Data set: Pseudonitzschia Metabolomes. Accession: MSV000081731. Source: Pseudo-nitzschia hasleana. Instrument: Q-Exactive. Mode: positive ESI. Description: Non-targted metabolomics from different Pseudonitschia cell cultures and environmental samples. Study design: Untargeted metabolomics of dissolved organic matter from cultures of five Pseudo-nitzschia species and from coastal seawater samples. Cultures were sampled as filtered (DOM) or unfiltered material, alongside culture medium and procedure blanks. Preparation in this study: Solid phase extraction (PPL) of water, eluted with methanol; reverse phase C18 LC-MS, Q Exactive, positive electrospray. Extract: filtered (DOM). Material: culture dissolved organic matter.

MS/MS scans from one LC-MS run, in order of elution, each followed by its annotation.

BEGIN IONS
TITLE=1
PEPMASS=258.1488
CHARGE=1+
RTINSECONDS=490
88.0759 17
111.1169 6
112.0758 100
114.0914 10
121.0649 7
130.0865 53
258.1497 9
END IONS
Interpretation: Composition C16H20NO2+; not identified further. (p = 0.99).
Assigned peaks: 88.0759 = C4H10NO+; 111.1169 = C8H15+; 112.0758 = C6H10NO+; 114.0914 = C6H12NO+; 121.0649 = C8H9O+; 130.0865 = C6H12NO2+; 258.1497 = C16H20NO2+ (precursor)

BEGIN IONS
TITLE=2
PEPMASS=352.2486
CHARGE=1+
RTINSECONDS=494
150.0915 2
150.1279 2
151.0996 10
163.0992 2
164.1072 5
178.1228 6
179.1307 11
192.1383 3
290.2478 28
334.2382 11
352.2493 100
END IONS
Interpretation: Composition C20H34NO4+; not identified further. (p = 1.00).
Assigned peaks: 150.0915 = C9H12NO+; 150.1279 = C10H16N+; 151.0996 = C9H13NO+•; 164.1072 = C10H14NO+; 178.1228 = C11H16NO+; 179.1307 = C11H17NO+•; 192.1383 = C12H18NO+; 290.2478 = C19H32NO+; 334.2382 = C20H32NO3+; 352.2493 = C20H34NO4+ (precursor)

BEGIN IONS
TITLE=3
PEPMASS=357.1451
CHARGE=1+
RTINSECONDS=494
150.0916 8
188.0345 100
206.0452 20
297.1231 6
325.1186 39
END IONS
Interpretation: Ion formula probably C19H21N2O5+. (p = 0.85).
Assigned peaks: 150.0916 = C9H12NO+; 188.0345 = C10H6NO3+; 206.0452 = C10H8NO4+; 297.1231 = C17H17N2O3+; 325.1186 = C18H17N2O4+

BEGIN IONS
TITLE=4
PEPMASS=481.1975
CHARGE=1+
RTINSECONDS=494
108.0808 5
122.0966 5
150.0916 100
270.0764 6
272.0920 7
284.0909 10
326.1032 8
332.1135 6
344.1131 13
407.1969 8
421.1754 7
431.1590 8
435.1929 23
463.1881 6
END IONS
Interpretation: C26H29N2O7+; most likely C26H28N2O7 as [M+H]+. No structure assigned. (p = 0.88).
Assigned peaks: 108.0808 = C7H10N+; 122.0966 = C8H12N+; 150.0916 = C9H12NO+; 270.0764 = C15H12NO4+; 272.0920 = C15H14NO4+; 284.0909 = C16H14NO4+; 326.1032 = C18H16NO5+; 332.1135 = C17H18NO6+; 344.1131 = C18H18NO6+; 407.1969 = C24H27N2O4+; 421.1754 = C24H25N2O5+; 431.1590 = C25H23N2O5+; 435.1929 = C25H27N2O5+; 463.1881 = C26H27N2O6+

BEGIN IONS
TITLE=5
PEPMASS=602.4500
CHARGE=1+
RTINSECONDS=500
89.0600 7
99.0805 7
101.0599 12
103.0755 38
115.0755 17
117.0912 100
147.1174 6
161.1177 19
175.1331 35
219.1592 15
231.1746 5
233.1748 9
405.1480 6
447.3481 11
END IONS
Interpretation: C29H64NO11+; most likely C29H60O11 as [M+NH4]+. No structure assigned. (p = 0.97).
Assigned peaks: 89.0600 = C4H9O2+; 99.0805 = C6H11O+; 101.0599 = C5H9O2+; 103.0755 = C5H11O2+; 115.0755 = C6H11O2+; 117.0912 = C6H13O2+; 147.1174 = C11H15+; 161.1177 = C8H17O3+; 175.1331 = C9H19O3+; 219.1592 = C11H23O4+; 231.1746 = C16H23O+; 233.1748 = C12H25O4+

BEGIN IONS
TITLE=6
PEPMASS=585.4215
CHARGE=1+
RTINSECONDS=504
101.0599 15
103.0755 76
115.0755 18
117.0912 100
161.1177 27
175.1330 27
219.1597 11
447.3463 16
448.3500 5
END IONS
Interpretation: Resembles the [M+H]+ spectrum of PPG (9) (CC(O)COC(C)COC(C)COC(C)COC(C)COC(C)COC(C)COC(C)COC(C)CO, m/z 541.3946); the precursor differs by +C2H4O. Likely C29H60O11, observed as [M+H]+. The scaffold is a hypothesis.
Assigned peaks: 101.0599 = C5H9O2+; 103.0755 = C5H11O2+; 115.0755 = C6H11O2+; 117.0912 = C6H13O2+; 161.1177 = C8H17O3+; 175.1330 = C9H19O3+; 219.1597 = C11H23O4+

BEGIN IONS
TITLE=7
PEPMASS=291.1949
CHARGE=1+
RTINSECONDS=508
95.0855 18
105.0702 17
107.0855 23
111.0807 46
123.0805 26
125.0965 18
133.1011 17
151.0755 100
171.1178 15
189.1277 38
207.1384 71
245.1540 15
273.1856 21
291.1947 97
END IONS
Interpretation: Composition C18H27O3+; not identified further. (p = 0.99).
Assigned peaks: 95.0855 = C7H11+; 105.0702 = C8H9+; 107.0855 = C8H11+; 111.0807 = C7H11O+; 123.0805 = C8H11O+; 125.0965 = C8H13O+; 133.1011 = C10H13+; 151.0755 = C9H11O2+; 171.1178 = C13H15+; 189.1277 = C13H17O+; 207.1384 = C13H19O2+; 245.1540 = C16H21O2+; 273.1856 = C18H25O2+; 291.1947 = C18H27O3+ (precursor)

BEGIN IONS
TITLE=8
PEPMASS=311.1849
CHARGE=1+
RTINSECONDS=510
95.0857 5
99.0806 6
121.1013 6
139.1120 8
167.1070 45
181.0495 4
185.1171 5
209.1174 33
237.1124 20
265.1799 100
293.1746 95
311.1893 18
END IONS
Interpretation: Composition C17H27O5+; not identified further. (p = 0.94).
Assigned peaks: 95.0857 = C7H11+; 99.0806 = C6H11O+; 121.1013 = C9H13+; 139.1120 = C9H15O+; 167.1070 = C10H15O2+; 181.0495 = C9H9O4+; 185.1171 = C10H17O3+; 209.1174 = C12H17O3+; 237.1124 = C13H17O4+; 265.1799 = C16H25O3+; 293.1746 = C17H25O4+; 311.1893 = C17H27O5+ (precursor)

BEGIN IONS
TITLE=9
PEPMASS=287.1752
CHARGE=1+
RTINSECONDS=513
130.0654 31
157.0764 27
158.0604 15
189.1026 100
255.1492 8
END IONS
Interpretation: C17H23N2O2+ fits the precursor and fragments; [M+H]+ of C17H22N2O2. Structure not assigned.
Assigned peaks: 130.0654 = C9H8N+; 157.0764 = C10H9N2+; 158.0604 = C10H8NO+; 189.1026 = C11H13N2O+; 255.1492 = C16H19N2O+

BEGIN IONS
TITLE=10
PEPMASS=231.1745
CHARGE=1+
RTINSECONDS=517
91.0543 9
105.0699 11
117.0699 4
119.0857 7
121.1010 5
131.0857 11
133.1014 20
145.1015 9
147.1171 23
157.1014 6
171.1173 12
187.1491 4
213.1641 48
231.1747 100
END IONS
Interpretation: Composition C16H23O+; not identified further. (p = 1.00).
Assigned peaks: 91.0543 = C7H7+; 105.0699 = C8H9+; 117.0699 = C9H9+; 119.0857 = C9H11+; 121.1010 = C9H13+; 131.0857 = C10H11+; 133.1014 = C10H13+; 145.1015 = C11H13+; 147.1171 = C11H15+; 157.1014 = C12H13+; 171.1173 = C13H15+; 187.1491 = C14H19+; 213.1641 = C16H21+; 231.1747 = C16H23O+ (precursor)

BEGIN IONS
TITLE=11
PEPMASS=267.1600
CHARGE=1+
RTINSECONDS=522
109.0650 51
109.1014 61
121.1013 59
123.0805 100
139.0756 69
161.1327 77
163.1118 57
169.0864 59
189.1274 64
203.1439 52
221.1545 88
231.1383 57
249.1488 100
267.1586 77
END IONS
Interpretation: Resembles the [M+H-H2O]+ spectrum of artemisinin (CC1CCC2C(C)C(=O)OC3OC4(C)CCC1C32OO4, m/z 265.1434); the precursor differs by +H2. That gives C15H23O4+. The formula is firmer than the structure.
Assigned peaks: 109.0650 = C7H9O+; 109.1014 = C8H13+; 121.1013 = C9H13+; 123.0805 = C8H11O+; 161.1327 = C12H17+; 163.1118 = C11H15O+; 189.1274 = C13H17O+; 203.1439 = C14H19O+; 221.1545 = C14H21O2+; 231.1383 = C15H19O2+; 249.1488 = C15H21O3+; 267.1586 = C15H23O4+ (precursor)

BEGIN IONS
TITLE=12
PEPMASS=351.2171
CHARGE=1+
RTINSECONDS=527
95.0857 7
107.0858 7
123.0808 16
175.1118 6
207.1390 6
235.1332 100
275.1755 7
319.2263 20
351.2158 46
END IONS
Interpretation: Composition C20H31O5+; not identified further. (p = 1.00).
Assigned peaks: 95.0857 = C7H11+; 107.0858 = C8H11+; 123.0808 = C8H11O+; 175.1118 = C12H15O+; 207.1390 = C13H19O2+; 235.1332 = C14H19O3+; 351.2158 = C20H31O5+ (precursor)

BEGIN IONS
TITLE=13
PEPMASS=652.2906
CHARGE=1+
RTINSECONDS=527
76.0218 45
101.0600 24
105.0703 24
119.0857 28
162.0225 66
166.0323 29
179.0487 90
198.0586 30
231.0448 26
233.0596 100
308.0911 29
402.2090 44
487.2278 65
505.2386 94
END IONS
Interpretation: C31H46N3O10S+; most likely C31H45N3O10S as [M+H]+. No structure assigned. Class: Carboxylic acids and derivatives. (p = 0.91).
Assigned peaks: 76.0218 = C2H6NS+; 101.0600 = C5H9O2+; 105.0703 = C8H9+; 119.0857 = C9H11+; 162.0225 = C5H8NO3S+; 166.0323 = C8H8NOS+; 198.0586 = C9H12NO2S+; 505.2386 = C26H37N2O6S+

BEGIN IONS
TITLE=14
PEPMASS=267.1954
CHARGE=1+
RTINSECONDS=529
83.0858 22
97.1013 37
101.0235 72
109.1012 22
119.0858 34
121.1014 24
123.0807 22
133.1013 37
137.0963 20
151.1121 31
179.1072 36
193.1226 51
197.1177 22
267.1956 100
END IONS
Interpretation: Composition C16H27O3+; not identified further. (p = 1.00).
Assigned peaks: 83.0858 = C6H11+; 97.1013 = C7H13+; 101.0235 = C4H5O3+; 109.1012 = C8H13+; 119.0858 = C9H11+; 121.1014 = C9H13+; 123.0807 = C8H11O+; 133.1013 = C10H13+; 137.0963 = C9H13O+; 151.1121 = C10H15O+; 179.1072 = C11H15O2+; 193.1226 = C12H17O2+; 197.1177 = C11H17O3+; 267.1956 = C16H27O3+ (precursor)

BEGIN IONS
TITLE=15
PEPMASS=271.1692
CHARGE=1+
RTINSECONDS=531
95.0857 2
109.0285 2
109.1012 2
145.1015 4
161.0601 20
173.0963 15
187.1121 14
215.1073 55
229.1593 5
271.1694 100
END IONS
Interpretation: Composition C18H23O2+; not identified further. (p = 1.00).
Assigned peaks: 95.0857 = C7H11+; 109.0285 = C6H5O2+; 109.1012 = C8H13+; 145.1015 = C11H13+; 161.0601 = C10H9O2+; 173.0963 = C12H13O+; 187.1121 = C13H15O+; 215.1073 = C14H15O2+; 229.1593 = C16H21O+; 271.1694 = C18H23O2+ (precursor)

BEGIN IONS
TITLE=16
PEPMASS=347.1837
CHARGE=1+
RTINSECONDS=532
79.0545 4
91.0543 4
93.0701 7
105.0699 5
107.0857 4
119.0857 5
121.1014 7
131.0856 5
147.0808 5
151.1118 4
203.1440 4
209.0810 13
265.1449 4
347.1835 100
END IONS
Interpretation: Composition C18H28NaO5+; not identified further. Another ion of the same compound would help confirm this. (p = 0.92).
Assigned peaks: 79.0545 = C6H7+; 91.0543 = C7H7+; 93.0701 = C7H9+; 105.0699 = C8H9+; 107.0857 = C8H11+; 119.0857 = C9H11+; 121.1014 = C9H13+; 131.0856 = C10H11+; 147.0808 = C10H11O+; 151.1118 = C10H15O+; 203.1440 = C14H19O+; 209.0810 = C11H13O4+; 265.1449 = C15H21O4+; 347.1835 = C18H28NaO5+ (precursor)

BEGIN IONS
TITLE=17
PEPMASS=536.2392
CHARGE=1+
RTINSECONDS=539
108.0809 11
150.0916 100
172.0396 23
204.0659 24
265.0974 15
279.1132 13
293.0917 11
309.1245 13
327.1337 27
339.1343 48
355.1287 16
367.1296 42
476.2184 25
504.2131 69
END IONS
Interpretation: C29H34N3O7+; most likely C29H33N3O7 as [M+H]+. No structure assigned. Class: Tetrapyrroles and derivatives. (p = 0.97).
Assigned peaks: 108.0809 = C7H10N+; 150.0916 = C9H12NO+; 172.0396 = C10H6NO2+; 204.0659 = C11H10NO3+; 265.0974 = C16H13N2O2+; 279.1132 = C17H15N2O2+; 293.0917 = C17H13N2O3+; 309.1245 = C18H17N2O3+; 327.1337 = C18H19N2O4+; 339.1343 = C19H19N2O4+; 355.1287 = C19H19N2O5+; 367.1296 = C20H19N2O5+; 476.2184 = C27H30N3O5+; 504.2131 = C28H30N3O6+

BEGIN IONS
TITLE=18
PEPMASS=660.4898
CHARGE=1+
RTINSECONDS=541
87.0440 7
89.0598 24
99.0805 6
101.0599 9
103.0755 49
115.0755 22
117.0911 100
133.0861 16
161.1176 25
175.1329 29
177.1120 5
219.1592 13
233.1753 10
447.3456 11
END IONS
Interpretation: C32H70NO12+; most likely C32H66O12 as [M+NH4]+. No structure assigned. (p = 0.99).
Assigned peaks: 87.0440 = C4H7O2+; 89.0598 = C4H9O2+; 99.0805 = C6H11O+; 101.0599 = C5H9O2+; 103.0755 = C5H11O2+; 115.0755 = C6H11O2+; 117.0911 = C6H13O2+; 133.0861 = C6H13O3+; 161.1176 = C8H17O3+; 175.1329 = C9H19O3+; 177.1120 = C8H17O4+; 219.1592 = C11H23O4+; 233.1753 = C12H25O4+
Ranked candidates for C32H66O12 [M+NH4]+: CC(O)COC(C)COC(C)COC(C)COC(C)COC(C)COC(C)COC(C)COC(C)COC(C)COCCO (in silico): 0.08; CC(CO)OCC(C)OCC(C)OCC(C)OCC(C)OCC(C)OCC(C)OCC(C)OCC(C)OCC(C)OCCO (in silico): 0.06; CCOCC(O)COC(C)COC(C)COC(C)COC(C)COC(C)COC(C)COC(C)COC(C)COC(C)CO: 0.04; none of these: 0.82

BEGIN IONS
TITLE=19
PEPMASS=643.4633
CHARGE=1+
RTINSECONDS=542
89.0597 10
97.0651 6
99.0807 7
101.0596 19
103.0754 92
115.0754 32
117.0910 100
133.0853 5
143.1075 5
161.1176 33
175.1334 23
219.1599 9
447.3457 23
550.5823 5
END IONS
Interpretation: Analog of PPG (10) (CC(O)COC(C)COC(C)COC(C)COC(C)COC(C)COC(C)COC(C)COC(C)COC(C)CO); mass difference +44.0262, +C2H4O. So [M+H]+ of C32H66O12. The scaffold is a hypothesis.
Assigned peaks: 99.0807 = C6H11O+; 101.0596 = C5H9O2+; 103.0754 = C5H11O2+; 115.0754 = C6H11O2+; 117.0910 = C6H13O2+; 143.1075 = C8H15O2+; 161.1176 = C8H17O3+; 175.1334 = C9H19O3+; 219.1599 = C11H23O4+

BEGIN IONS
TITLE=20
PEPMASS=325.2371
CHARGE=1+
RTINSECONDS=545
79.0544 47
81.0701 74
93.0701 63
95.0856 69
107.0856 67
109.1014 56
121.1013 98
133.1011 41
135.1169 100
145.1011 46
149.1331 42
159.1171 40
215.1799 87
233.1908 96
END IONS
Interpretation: Composition C19H33O4+; not identified further. (p = 1.00).
Assigned peaks: 79.0544 = C6H7+; 81.0701 = C6H9+; 93.0701 = C7H9+; 95.0856 = C7H11+; 107.0856 = C8H11+; 109.1014 = C8H13+; 121.1013 = C9H13+; 133.1011 = C10H13+; 135.1169 = C10H15+; 145.1011 = C11H13+; 149.1331 = C11H17+; 159.1171 = C12H15+; 215.1799 = C16H23+; 233.1908 = C16H25O+

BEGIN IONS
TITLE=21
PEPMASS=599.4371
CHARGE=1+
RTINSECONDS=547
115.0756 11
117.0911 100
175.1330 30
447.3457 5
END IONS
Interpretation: [M+H]+ of C30H62O11: PPG (10), CC(O)COC(C)COC(C)COC(C)COC(C)COC(C)COC(C)COC(C)COC(C)COC(C)CO, or an isomer much like it. Class: Organooxygen compounds. (p = 0.95).
Assigned peaks: 115.0756 = C6H11O2+; 117.0911 = C6H13O2+; 175.1330 = C9H19O3+
Ranked candidates for C30H62O11 [M+H]+: PPG (10), CC(O)COC(C)COC(C)COC(C)COC(C)COC(C)COC(C)COC(C)COC(C)COC(C)CO: 0.50; CC(O)COC(C)COC(C)COC(C)COC(C)COCC(C)OCC(C)OCC(C)OCC(C)OCC(C)O: 0.09; none of these: 0.41

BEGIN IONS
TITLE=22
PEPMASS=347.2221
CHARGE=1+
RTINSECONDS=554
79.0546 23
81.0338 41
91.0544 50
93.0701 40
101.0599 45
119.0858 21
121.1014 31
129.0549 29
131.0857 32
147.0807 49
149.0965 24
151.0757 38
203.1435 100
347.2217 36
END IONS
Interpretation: Composition C21H31O4+; not identified further. (p = 1.00).
Assigned peaks: 79.0546 = C6H7+; 81.0338 = C5H5O+; 91.0544 = C7H7+; 93.0701 = C7H9+; 101.0599 = C5H9O2+; 119.0858 = C9H11+; 121.1014 = C9H13+; 129.0549 = C6H9O3+; 131.0857 = C10H11+; 147.0807 = C10H11O+; 149.0965 = C10H13O+; 151.0757 = C9H11O2+; 203.1435 = C14H19O+; 347.2217 = C21H31O4+ (precursor)

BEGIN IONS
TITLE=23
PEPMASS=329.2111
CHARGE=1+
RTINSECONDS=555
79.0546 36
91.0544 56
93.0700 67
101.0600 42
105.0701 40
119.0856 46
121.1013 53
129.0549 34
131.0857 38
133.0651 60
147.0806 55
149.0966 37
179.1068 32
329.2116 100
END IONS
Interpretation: Composition C21H29O3+; not identified further. (p = 1.00).
Assigned peaks: 79.0546 = C6H7+; 91.0544 = C7H7+; 93.0700 = C7H9+; 101.0600 = C5H9O2+; 105.0701 = C8H9+; 119.0856 = C9H11+; 121.1013 = C9H13+; 129.0549 = C6H9O3+; 131.0857 = C10H11+; 133.0651 = C9H9O+; 147.0806 = C10H11O+; 149.0966 = C10H13O+; 179.1068 = C11H15O2+; 329.2116 = C21H29O3+ (precursor)

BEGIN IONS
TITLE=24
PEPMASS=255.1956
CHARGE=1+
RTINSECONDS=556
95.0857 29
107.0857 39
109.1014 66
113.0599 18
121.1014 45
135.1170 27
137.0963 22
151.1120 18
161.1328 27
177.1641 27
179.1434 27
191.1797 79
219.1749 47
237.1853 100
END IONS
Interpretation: Composition C15H27O3+; not identified further. (p = 1.00).
Assigned peaks: 95.0857 = C7H11+; 107.0857 = C8H11+; 109.1014 = C8H13+; 113.0599 = C6H9O2+; 121.1014 = C9H13+; 135.1170 = C10H15+; 137.0963 = C9H13O+; 151.1120 = C10H15O+; 161.1328 = C12H17+; 177.1641 = C13H21+; 179.1434 = C12H19O+; 191.1797 = C14H23+; 219.1749 = C15H23O+; 237.1853 = C15H25O2+

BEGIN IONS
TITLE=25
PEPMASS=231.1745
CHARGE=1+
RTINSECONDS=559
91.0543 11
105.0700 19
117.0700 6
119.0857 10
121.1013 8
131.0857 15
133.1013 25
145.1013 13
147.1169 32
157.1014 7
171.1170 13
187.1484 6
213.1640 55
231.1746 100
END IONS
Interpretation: Composition C16H23O+; not identified further. (p = 1.00).
Assigned peaks: 91.0543 = C7H7+; 105.0700 = C8H9+; 117.0700 = C9H9+; 119.0857 = C9H11+; 121.1013 = C9H13+; 131.0857 = C10H11+; 133.1013 = C10H13+; 145.1013 = C11H13+; 147.1169 = C11H15+; 157.1014 = C12H13+; 171.1170 = C13H15+; 187.1484 = C14H19+; 213.1640 = C16H21+; 231.1746 = C16H23O+ (precursor)

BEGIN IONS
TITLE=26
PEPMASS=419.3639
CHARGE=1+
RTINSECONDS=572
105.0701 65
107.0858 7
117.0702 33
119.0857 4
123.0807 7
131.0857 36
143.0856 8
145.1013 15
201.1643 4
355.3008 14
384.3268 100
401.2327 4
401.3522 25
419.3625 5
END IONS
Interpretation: C26H47N2O2+; most likely C26H46N2O2 as [M+H]+. No structure assigned. (p = 0.84).
Assigned peaks: 105.0701 = C8H9+; 107.0858 = C8H11+; 117.0702 = C9H9+; 119.0857 = C9H11+; 123.0807 = C8H11O+; 131.0857 = C10H11+; 143.0856 = C11H11+; 145.1013 = C11H13+; 201.1643 = C15H21+; 355.3008 = C25H39O+; 384.3268 = C26H42NO+; 401.3522 = C26H45N2O+; 419.3625 = C26H47N2O2+ (precursor)

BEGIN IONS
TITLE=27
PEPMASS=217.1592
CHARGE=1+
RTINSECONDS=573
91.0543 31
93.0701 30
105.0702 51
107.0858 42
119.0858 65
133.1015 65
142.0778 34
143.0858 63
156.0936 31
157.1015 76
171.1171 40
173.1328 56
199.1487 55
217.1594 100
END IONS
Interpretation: Composition C15H21O+; not identified further. (p = 1.00).
Assigned peaks: 91.0543 = C7H7+; 93.0701 = C7H9+; 105.0702 = C8H9+; 107.0858 = C8H11+; 119.0858 = C9H11+; 133.1015 = C10H13+; 142.0778 = C11H10+•; 143.0858 = C11H11+; 156.0936 = C12H12+•; 157.1015 = C12H13+; 171.1171 = C13H15+; 173.1328 = C13H17+; 199.1487 = C15H19+; 217.1594 = C15H21O+ (precursor)

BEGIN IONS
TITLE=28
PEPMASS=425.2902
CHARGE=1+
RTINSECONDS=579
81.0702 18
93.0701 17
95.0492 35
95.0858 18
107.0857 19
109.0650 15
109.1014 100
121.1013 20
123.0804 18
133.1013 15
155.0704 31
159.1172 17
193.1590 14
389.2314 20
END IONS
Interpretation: C24H41O6+; most likely C24H40O6 as [M+H]+. No structure assigned. (p = 0.91).
Assigned peaks: 81.0702 = C6H9+; 93.0701 = C7H9+; 95.0492 = C6H7O+; 95.0858 = C7H11+; 107.0857 = C8H11+; 109.0650 = C7H9O+; 109.1014 = C8H13+; 121.1013 = C9H13+; 123.0804 = C8H11O+; 133.1013 = C10H13+; 155.0704 = C8H11O3+; 159.1172 = C12H15+; 193.1590 = C13H21O+

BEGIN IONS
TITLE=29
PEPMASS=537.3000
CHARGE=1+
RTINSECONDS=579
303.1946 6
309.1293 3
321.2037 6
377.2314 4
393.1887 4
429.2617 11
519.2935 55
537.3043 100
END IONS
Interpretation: C27H46NaO9+; most likely C27H46O9 as [M+Na]+. No structure assigned. (p = 0.96).
Assigned peaks: 321.2037 = C17H30NaO4+; 393.1887 = C19H30NaO7+; 429.2617 = C24H38NaO5+; 519.2935 = C27H44NaO8+; 537.3043 = C27H46NaO9+ (precursor)

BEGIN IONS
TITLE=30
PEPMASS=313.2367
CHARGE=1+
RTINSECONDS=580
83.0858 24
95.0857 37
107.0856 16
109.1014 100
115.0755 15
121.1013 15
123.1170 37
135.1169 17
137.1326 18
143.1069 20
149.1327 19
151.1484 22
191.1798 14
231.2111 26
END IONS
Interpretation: Level 3: related to the [M+H]+ ion of Nephrosteranic acid, CCCCCCCCCCCC1OC(=O)C(C)C1C(=O)O, with +CH2 (+14.0157 Da). That gives C18H32O4 ([M+H]+). The link is tentative.
Assigned peaks: 83.0858 = C6H11+; 95.0857 = C7H11+; 107.0856 = C8H11+; 109.1014 = C8H13+; 121.1013 = C9H13+; 123.1170 = C9H15+; 135.1169 = C10H15+; 137.1326 = C10H17+; 149.1327 = C11H17+; 151.1484 = C11H19+; 191.1798 = C14H23+; 231.2111 = C17H27+

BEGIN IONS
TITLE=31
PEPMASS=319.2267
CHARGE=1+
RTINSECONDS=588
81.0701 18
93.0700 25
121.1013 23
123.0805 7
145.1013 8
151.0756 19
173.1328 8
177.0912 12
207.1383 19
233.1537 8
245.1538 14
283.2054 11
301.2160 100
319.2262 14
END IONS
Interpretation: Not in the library, but it fragments like 8-[3-oxo-2-[(E)-pent-2-enyl]cyclopenten-1-yl]octanoic acid (CCC=CCC1=C(CCCCCCCC(=O)O)CCC1=O) offset by +26.0157 = +C2H2. So [M+H]+ of C20H30O3. The link is tentative.
Assigned peaks: 81.0701 = C6H9+; 93.0700 = C7H9+; 121.1013 = C9H13+; 123.0805 = C8H11O+; 145.1013 = C11H13+; 173.1328 = C13H17+; 233.1537 = C15H21O2+; 245.1538 = C16H21O2+; 283.2054 = C20H27O+; 301.2160 = C20H29O2+; 319.2262 = C20H31O3+ (precursor)

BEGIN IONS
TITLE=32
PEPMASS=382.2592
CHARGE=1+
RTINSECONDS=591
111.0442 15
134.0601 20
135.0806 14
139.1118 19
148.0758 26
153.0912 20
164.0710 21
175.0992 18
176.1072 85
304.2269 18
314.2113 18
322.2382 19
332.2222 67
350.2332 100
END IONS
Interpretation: Composition C21H36NO5+; not identified further. (p = 0.99).
Assigned peaks: 111.0442 = C6H7O2+; 134.0601 = C8H8NO+; 135.0806 = C9H11O+; 139.1118 = C9H15O+; 148.0758 = C9H10NO+; 153.0912 = C9H13O2+; 164.0710 = C9H10NO2+; 175.0992 = C11H13NO+•; 176.1072 = C11H14NO+; 304.2269 = C19H30NO2+; 314.2113 = C20H28NO2+; 322.2382 = C19H32NO3+; 332.2222 = C20H30NO3+; 350.2332 = C20H32NO4+

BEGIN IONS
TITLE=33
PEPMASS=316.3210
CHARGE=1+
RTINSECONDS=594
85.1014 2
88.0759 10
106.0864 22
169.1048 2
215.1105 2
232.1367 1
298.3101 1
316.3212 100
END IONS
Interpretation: Composition C19H42NO2+; not identified further. (p = 1.00).
Assigned peaks: 85.1014 = C6H13+; 298.3101 = C19H40NO+; 316.3212 = C19H42NO2+ (precursor)
